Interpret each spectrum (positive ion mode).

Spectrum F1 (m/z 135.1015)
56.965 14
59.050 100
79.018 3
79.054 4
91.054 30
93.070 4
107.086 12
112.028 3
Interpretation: Likely formula C6H14O3 ([M+H]+, ion C6H15O3+). Class: Organooxygen compounds. (p = 0.97). Retention time: 0.6 min.
Fragment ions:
- 59.050: C3H7O+ (loss of C3H8O2)
Chance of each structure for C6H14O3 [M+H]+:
- poly(propylene glycol) macromolecule, CC(O)COC(C)CO: 0.06
- Diglyme, COCCOCCOC: 0.04
- none of these: 0.90

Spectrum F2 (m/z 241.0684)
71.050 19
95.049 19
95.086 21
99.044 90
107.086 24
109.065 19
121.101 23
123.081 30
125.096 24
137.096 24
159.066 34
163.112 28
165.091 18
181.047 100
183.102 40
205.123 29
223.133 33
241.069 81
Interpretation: Likely formula C9H14O6 ([M+Na]+, ion C9H14NaO6+). (p = 0.98). Retention time: 2.6 min.
Fragment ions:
- 71.050: C4H7O+
- 95.049: C6H7O+
- 95.086: C7H11+
- 99.044: C5H7O2+
- 109.065: C7H9O+
- 159.066: C7H11O4+ (loss of C2H3NaO2)
- 181.047: C7H10NaO4+ (loss of C2H4O2)
- 241.069: C9H14NaO6+ precursor

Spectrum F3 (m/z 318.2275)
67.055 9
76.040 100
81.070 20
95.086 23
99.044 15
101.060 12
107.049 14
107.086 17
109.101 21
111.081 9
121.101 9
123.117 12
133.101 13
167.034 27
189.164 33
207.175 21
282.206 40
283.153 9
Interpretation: Best ion formula, uncertain: C16H32NO5+. (p = 0.51). Retention time: 2.9 min.
Fragment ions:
- 67.055: C5H7+
- 76.040: C2H6NO2+
- 81.070: C6H9+
- 95.086: C7H11+
- 99.044: C5H7O2+
- 101.060: C5H9O2+
- 107.049: C7H7O+
- 107.086: C8H11+
- 109.101: C8H13+
- 111.081: C7H11O+
- 123.117: C9H15+
- 189.164: C14H21+
- 207.175: C14H23O+
- 282.206: C16H28NO3+ (loss of 2 H2O)

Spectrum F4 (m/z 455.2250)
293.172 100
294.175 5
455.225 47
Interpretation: Likely formula C21H36O9 ([M+Na]+, ion C21H36NaO9+). (p = 0.94). Retention time: 2.9 min.
Fragment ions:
- 293.172: C15H26NaO4+
- 455.225: C21H36NaO9+ precursor
Chance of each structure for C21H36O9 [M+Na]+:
- Glucosyl (2E,6E,10x)-10,11-dihydroxy-2,6-farnesadienoate, CC(=CC(=O)OC1OC(CO)C(O)C(O)C1O)CCC=C(C)CCC(O)C(C)(C)O: 0.16
- none of these: 0.84

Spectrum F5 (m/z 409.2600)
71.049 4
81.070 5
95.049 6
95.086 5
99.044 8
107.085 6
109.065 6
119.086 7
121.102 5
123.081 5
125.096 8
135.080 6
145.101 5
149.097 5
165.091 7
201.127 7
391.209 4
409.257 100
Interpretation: Best formula C23H36O6 as [M+H]+; not identified further. Retention time: 3.2 min.
Fragment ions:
- 71.049: C4H7O+
- 81.070: C6H9+
- 95.049: C6H7O+
- 95.086: C7H11+
- 99.044: C5H7O2+
- 107.085: C8H11+
- 109.065: C7H9O+
- 119.086: C9H11+
- 135.080: C9H11O+
- 145.101: C11H13+
- 149.097: C10H13O+
- 165.091: C10H13O2+
- 201.127: C14H17O+
- 409.257: C23H37O6+ precursor

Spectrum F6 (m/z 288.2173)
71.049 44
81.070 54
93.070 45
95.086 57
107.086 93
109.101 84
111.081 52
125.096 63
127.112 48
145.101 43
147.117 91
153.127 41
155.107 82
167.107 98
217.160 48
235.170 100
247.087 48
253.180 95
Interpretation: Likely formula C15H26O4 ([M+NH4]+, ion C15H30NO4+). (p = 0.96). Retention time: 3.4 min.
Fragment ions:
- 71.049: C4H7O+
- 81.070: C6H9+
- 93.070: C7H9+
- 95.086: C7H11+
- 107.086: C8H11+
- 109.101: C8H13+
- 111.081: C7H11O+
- 127.112: C8H15O+
- 145.101: C11H13+
- 147.117: C11H15+
- 153.127: C10H17O+
- 155.107: C9H15O2+
- 217.160: C15H21O+ (loss of H9NO3)
- 235.170: C15H23O2+ (loss of 2 H2O + NH3)
- 253.180: C15H25O3+ (loss of H2O + NH3)

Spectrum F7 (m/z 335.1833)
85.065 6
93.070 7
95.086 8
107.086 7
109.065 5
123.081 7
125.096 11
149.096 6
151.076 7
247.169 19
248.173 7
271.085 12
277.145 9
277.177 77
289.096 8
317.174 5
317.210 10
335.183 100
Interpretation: Likely formula C17H28O5 ([M+Na]+, ion C17H28NaO5+). This ion alone may not settle the call. (p = 0.92). Retention time: 3.5 min.
Fragment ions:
- 85.065: C5H9O+
- 93.070: C7H9+
- 95.086: C7H11+
- 107.086: C8H11+
- 109.065: C7H9O+
- 149.096: C10H13O+
- 151.076: C9H11O2+
- 247.169: C16H23O2+ (loss of CH5NaO3)
- 277.177: C15H26NaO3+ (loss of C2H2O2)
- 317.174: C17H26NaO4+ (loss of H2O)
- 335.183: C17H28NaO5+ precursor

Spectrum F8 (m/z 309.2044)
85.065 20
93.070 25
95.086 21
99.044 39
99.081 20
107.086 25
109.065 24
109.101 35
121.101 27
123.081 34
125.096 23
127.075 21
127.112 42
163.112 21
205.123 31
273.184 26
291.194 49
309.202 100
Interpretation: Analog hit: FA 18:3;O2 | [M+H-H2O]+ | delta +15.9949 | +O. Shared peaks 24, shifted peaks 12. Ion formula C18H29O4+. The scaffold is a hypothesis. Retention time: 3.7 min.
Fragment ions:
- 85.065: C5H9O+
- 93.070: C7H9+
- 95.086: C7H11+
- 99.044: C5H7O2+
- 99.081: C6H11O+
- 107.086: C8H11+
- 109.065: C7H9O+
- 109.101: C8H13+
- 127.075: C7H11O2+
- 163.112: C11H15O+
- 205.123: C13H17O2+
- 291.194: C18H27O3+ (loss of H2O)

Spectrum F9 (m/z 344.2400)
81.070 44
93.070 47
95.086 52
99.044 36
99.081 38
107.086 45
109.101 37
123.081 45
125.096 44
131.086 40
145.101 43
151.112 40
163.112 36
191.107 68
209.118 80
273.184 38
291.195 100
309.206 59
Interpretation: The ion is C16H35NNaO5+. This ion alone may not settle the call. (p = 0.93). Retention time: 3.8 min.
Fragment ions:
- 81.070: C6H9+
- 93.070: C7H9+
- 95.086: C7H11+
- 99.044: C5H7O2+
- 99.081: C6H11O+
- 107.086: C8H11+
- 109.101: C8H13+
- 131.086: C10H11+
- 145.101: C11H13+
- 151.112: C10H15O+
- 163.112: C11H15O+

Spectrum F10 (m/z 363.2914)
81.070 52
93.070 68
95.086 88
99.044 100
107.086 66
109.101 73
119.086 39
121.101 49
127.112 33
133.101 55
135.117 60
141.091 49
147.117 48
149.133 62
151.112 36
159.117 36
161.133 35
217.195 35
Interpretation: Level 3: related to the [M+H]+ ion of Androstane-3,17-diol, CC12CCC3C(CCC4CC(O)CCC43C)C1CCC2O, with +C4H6O (+70.0419 Da). 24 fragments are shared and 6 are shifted. So [M+H]+ of C23H38O3. The link is tentative. Retention time: 4.1 min.
Fragment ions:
- 81.070: C6H9+
- 93.070: C7H9+
- 95.086: C7H11+
- 107.086: C8H11+
- 109.101: C8H13+
- 119.086: C9H11+
- 127.112: C8H15O+
- 135.117: C10H15+
- 141.091: C8H13O2+
- 147.117: C11H15+
- 149.133: C11H17+
- 151.112: C10H15O+
- 159.117: C12H15+
- 161.133: C12H17+
- 217.195: C16H25+

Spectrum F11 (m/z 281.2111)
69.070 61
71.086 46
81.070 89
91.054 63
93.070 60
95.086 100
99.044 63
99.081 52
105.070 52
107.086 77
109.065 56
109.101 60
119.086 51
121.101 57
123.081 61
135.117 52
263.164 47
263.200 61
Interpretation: The ion is C17H29O3+. (p = 1.00). Retention time: 4.2 min.
Fragment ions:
- 69.070: C5H9+
- 71.086: C5H11+
- 81.070: C6H9+
- 91.054: C7H7+
- 93.070: C7H9+
- 95.086: C7H11+
- 99.044: C5H7O2+
- 99.081: C6H11O+
- 105.070: C8H9+
- 107.086: C8H11+
- 109.065: C7H9O+
- 109.101: C8H13+
- 119.086: C9H11+
- 135.117: C10H15+
- 263.200: C17H27O2+ (loss of H2O)

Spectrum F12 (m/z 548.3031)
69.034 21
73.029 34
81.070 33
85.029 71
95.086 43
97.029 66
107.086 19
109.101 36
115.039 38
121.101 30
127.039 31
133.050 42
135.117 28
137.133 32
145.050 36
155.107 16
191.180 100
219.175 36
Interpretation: Likely formula C26H42O11 ([M+NH4]+, ion C26H46NO11+). Class: Prenol lipids. (p = 0.99). Retention time: 4.4 min.
Fragment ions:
- 69.034: C4H5O+
- 73.029: C3H5O2+
- 81.070: C6H9+
- 85.029: C4H5O2+
- 95.086: C7H11+
- 97.029: C5H5O2+
- 107.086: C8H11+
- 109.101: C8H13+
- 115.039: C5H7O3+
- 127.039: C6H7O3+
- 133.050: C5H9O4+
- 135.117: C10H15+
- 137.133: C10H17+
- 145.050: C6H9O4+
- 155.107: C9H15O2+
- 191.180: C14H23+
- 219.175: C15H23O+

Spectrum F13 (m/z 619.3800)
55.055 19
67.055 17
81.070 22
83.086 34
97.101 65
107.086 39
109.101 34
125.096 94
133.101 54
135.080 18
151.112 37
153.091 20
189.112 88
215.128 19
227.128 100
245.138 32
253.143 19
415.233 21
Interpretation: The ion is C30H55N2O11+. This ion alone may not settle the call. (p = 0.93). Retention time: 4.6 min.
Fragment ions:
- 55.055: C4H7+
- 67.055: C5H7+
- 81.070: C6H9+
- 83.086: C6H11+
- 97.101: C7H13+
- 107.086: C8H11+
- 109.101: C8H13+
- 135.080: C9H11O+
- 151.112: C10H15O+
- 153.091: C9H13O2+
- 189.112: C9H17O4+
- 215.128: C11H19O4+
- 227.128: C12H19O4+
- 245.138: C12H21O5+
- 253.143: C14H21O4+
- 415.233: C21H35O8+

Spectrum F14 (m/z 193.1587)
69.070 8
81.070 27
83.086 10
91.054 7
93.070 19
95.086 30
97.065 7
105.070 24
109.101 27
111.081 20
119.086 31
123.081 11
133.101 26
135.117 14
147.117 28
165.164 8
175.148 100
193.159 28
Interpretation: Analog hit: FA 14:1 | [M+H-H2O]+ | delta -16.0313 | -CH4. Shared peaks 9, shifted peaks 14. Ion formula C13H21O+. Treat the relationship as a lead only. Retention time: 5.1 min.
Fragment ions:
- 69.070: C5H9+
- 81.070: C6H9+
- 83.086: C6H11+
- 91.054: C7H7+
- 93.070: C7H9+
- 95.086: C7H11+ (loss of C6H10O)
- 97.065: C6H9O+ (loss of C7H12)
- 105.070: C8H9+ (loss of C5H12O)
- 109.101: C8H13+ (loss of C5H8O)
- 111.081: C7H11O+ (loss of C6H10)
- 119.086: C9H11+ (loss of C4H10O)
- 135.117: C10H15+ (loss of C3H6O)
- 147.117: C11H15+ (loss of C2H6O)
- 175.148: C13H19+ (loss of H2O)
- 193.159: C13H21O+ precursor

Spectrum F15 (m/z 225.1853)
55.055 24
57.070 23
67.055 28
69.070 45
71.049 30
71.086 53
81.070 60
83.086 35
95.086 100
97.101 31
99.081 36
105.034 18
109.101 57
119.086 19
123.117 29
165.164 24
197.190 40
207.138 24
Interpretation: The ion is C14H25O2+. (p = 0.99). Retention time: 5.2 min.
Fragment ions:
- 55.055: C4H7+
- 57.070: C4H9+
- 67.055: C5H7+
- 69.070: C5H9+
- 71.049: C4H7O+
- 71.086: C5H11+
- 81.070: C6H9+
- 83.086: C6H11+
- 95.086: C7H11+
- 97.101: C7H13+
- 99.081: C6H11O+
- 109.101: C8H13+
- 119.086: C9H11+
- 123.117: C9H15+
- 165.164: C12H21+ (loss of C2H4O2)
- 197.190: C13H25O+ (loss of CO)

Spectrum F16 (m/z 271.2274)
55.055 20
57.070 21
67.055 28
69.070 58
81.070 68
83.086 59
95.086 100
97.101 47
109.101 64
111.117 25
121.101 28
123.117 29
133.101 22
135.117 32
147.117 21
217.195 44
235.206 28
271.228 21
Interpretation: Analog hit: 8-hydroxy-8-(3-octyloxiran-2-yl)octanoic acid | CCCCCCCCC1OC1C(O)CCCCCCC(=O)O | [M+H-H2O]+ | delta -26.0157 | -C2H2. (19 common, 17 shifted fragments) Ion formula C16H31O3+. Treat the relationship as a lead only. Retention time: 5.2 min.
Fragment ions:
- 55.055: C4H7+
- 57.070: C4H9+
- 67.055: C5H7+
- 69.070: C5H9+
- 81.070: C6H9+
- 83.086: C6H11+
- 95.086: C7H11+
- 97.101: C7H13+
- 109.101: C8H13+
- 111.117: C8H15+
- 123.117: C9H15+
- 135.117: C10H15+
- 147.117: C11H15+
- 217.195: C16H25+ (loss of 3 H2O)
- 235.206: C16H27O+ (loss of 2 H2O)
- 271.228: C16H31O3+ precursor

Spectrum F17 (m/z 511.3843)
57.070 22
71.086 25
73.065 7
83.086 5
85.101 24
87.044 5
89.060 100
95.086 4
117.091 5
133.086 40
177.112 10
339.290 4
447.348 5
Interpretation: Likely formula C26H54O9 ([M+H]+, ion C26H55O9+). Class: Organooxygen compounds. (p = 0.93). Retention time: 5.2 min.
Fragment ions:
- 57.070: C4H9+
- 71.086: C5H11+
- 73.065: C4H9O+
- 83.086: C6H11+
- 85.101: C6H13+
- 87.044: C4H7O2+
- 89.060: C4H9O2+
- 117.091: C6H13O2+
- 177.112: C8H17O4+
Chance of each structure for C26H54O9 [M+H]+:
- CCCCCCCCCCOCCOCCOCCOCCOCCOCCOCCOCCO: 0.43
- none of these: 0.57

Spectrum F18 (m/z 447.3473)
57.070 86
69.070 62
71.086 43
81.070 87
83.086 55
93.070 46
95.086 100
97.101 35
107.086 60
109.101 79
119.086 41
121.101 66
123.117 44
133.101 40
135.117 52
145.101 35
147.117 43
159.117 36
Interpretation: The ion is C28H47O4+. (p = 0.93). Retention time: 5.4 min.
Fragment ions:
- 57.070: C4H9+
- 69.070: C5H9+
- 71.086: C5H11+
- 81.070: C6H9+
- 83.086: C6H11+
- 93.070: C7H9+
- 95.086: C7H11+
- 97.101: C7H13+
- 107.086: C8H11+
- 109.101: C8H13+
- 119.086: C9H11+
- 123.117: C9H15+
- 135.117: C10H15+
- 145.101: C11H13+
- 147.117: C11H15+
- 159.117: C12H15+

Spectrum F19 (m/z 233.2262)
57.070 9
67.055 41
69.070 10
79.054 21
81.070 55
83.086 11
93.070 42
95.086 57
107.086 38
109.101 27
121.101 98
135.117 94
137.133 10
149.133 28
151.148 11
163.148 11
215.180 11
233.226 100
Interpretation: The ion is C17H29+. (p = 1.00). Retention time: 5.4 min.
Fragment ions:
- 57.070: C4H9+
- 67.055: C5H7+
- 69.070: C5H9+
- 79.054: C6H7+
- 81.070: C6H9+
- 83.086: C6H11+
- 93.070: C7H9+
- 95.086: C7H11+
- 107.086: C8H11+
- 109.101: C8H13+
- 135.117: C10H15+ (loss of C7H14)
- 137.133: C10H17+ (loss of C7H12)
- 149.133: C11H17+ (loss of C6H12)
- 151.148: C11H19+ (loss of C6H10)
- 163.148: C12H19+ (loss of C5H10)
- 233.226: C17H29+ precursor
Chance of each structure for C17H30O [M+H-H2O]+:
- heptadeca-7,9,12-trien-6-ol, CCCCC=CCC=CC=CC(O)CCCCC: 0.11
- C=CCCCCCC(O)C=CC=CCCCCC (in silico): 0.04
- none of these: 0.85

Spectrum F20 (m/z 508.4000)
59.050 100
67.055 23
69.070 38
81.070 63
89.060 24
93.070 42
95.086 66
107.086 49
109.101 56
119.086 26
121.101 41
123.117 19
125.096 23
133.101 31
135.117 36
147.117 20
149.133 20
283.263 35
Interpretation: Likely formula C30H50O5 ([M+NH4]+, ion C30H54NO5+). (p = 0.93). Retention time: 5.7 min.
Fragment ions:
- 59.050: C3H7O+
- 67.055: C5H7+
- 69.070: C5H9+
- 81.070: C6H9+
- 93.070: C7H9+
- 95.086: C7H11+
- 107.086: C8H11+
- 109.101: C8H13+
- 119.086: C9H11+
- 123.117: C9H15+
- 135.117: C10H15+
- 147.117: C11H15+
- 149.133: C11H17+
- 283.263: C18H35O2+

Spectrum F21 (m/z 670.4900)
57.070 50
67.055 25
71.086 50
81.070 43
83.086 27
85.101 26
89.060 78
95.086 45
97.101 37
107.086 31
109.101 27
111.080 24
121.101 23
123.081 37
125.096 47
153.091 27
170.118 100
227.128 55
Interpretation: The ion is C37H68NO9+. This ion alone may not settle the call. (p = 0.91). Retention time: 5.9 min.
Fragment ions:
- 57.070: C4H9+
- 67.055: C5H7+
- 71.086: C5H11+
- 81.070: C6H9+
- 83.086: C6H11+
- 85.101: C6H13+
- 95.086: C7H11+
- 97.101: C7H13+
- 107.086: C8H11+
- 109.101: C8H13+
- 111.080: C7H11O+
- 153.091: C9H13O2+
- 170.118: C9H16NO2+
- 227.128: C12H19O4+

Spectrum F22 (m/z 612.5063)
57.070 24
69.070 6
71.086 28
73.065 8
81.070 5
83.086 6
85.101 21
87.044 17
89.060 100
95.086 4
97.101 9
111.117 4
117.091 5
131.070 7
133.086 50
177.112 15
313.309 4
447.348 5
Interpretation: Likely formula C32H66O9 ([M+NH4]+, ion C32H70NO9+). Class: Organooxygen compounds. (p = 0.94). Retention time: 5.9 min.
Fragment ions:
- 57.070: C4H9+
- 69.070: C5H9+
- 71.086: C5H11+
- 73.065: C4H9O+
- 81.070: C6H9+
- 83.086: C6H11+
- 85.101: C6H13+
- 87.044: C4H7O2+
- 95.086: C7H11+
- 97.101: C7H13+
- 117.091: C6H13O2+
- 131.070: C6H11O3+
Chance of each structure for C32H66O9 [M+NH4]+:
- CCCCCCCCCCCCOCCOCCOCCOCCOCCOCCOCCOCCOCCCC: 0.59
- CCCCCCCCCCCCCCCCOCCOCCOCCOCCOCCOCCOCCOCCO: 0.04
- none of these: 0.37

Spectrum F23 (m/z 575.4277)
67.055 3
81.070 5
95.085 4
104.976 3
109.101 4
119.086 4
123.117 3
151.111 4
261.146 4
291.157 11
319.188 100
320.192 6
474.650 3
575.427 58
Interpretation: Likely formula C33H60O6 ([M+Na]+, ion C33H60NaO6+). (p = 0.95). Retention time: 6.6 min.
Fragment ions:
- 81.070: C6H9+
- 109.101: C8H13+
- 151.111: C10H15O+
- 291.157: C15H24NaO4+
- 319.188: C17H28NaO4+
- 575.427: C33H60NaO6+ precursor

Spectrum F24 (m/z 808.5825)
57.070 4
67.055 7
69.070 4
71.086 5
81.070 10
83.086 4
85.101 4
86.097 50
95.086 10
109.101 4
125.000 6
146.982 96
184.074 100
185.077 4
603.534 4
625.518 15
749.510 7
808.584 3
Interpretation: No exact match. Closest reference: PC 34:1 ([M+Na]+ 782.5670), shifted by +26.0157 (+C2H2). 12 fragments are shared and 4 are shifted. That gives C44H84NO8P ([M+Na]+). The formula is firmer than the structure. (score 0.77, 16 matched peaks). Retention time: 7.7 min.
Fragment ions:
- 71.086: C5H11+
- 81.070: C6H9+
- 83.086: C6H11+
- 86.097: C5H12N+
- 95.086: C7H11+
- 109.101: C8H13+
- 146.982: C2H5NaO4P+
- 749.510: C41H75NaO8P+ (loss of C3H9N)
- 808.584: C44H84NNaO8P+ precursor

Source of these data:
Organism or sample type: Homo sapiens
Mass spectrometer: Q Exactive
Preparation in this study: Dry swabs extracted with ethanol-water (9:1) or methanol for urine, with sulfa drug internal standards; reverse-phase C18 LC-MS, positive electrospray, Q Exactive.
Clinical group: healthy
Extract: ethanol-water (9:1)
Method: C18 positive ESI, Q Exactive
Material: nasal cavity
Title: Amerindians UrbanizationGradient
Keywords: feces, urine, skin, urban
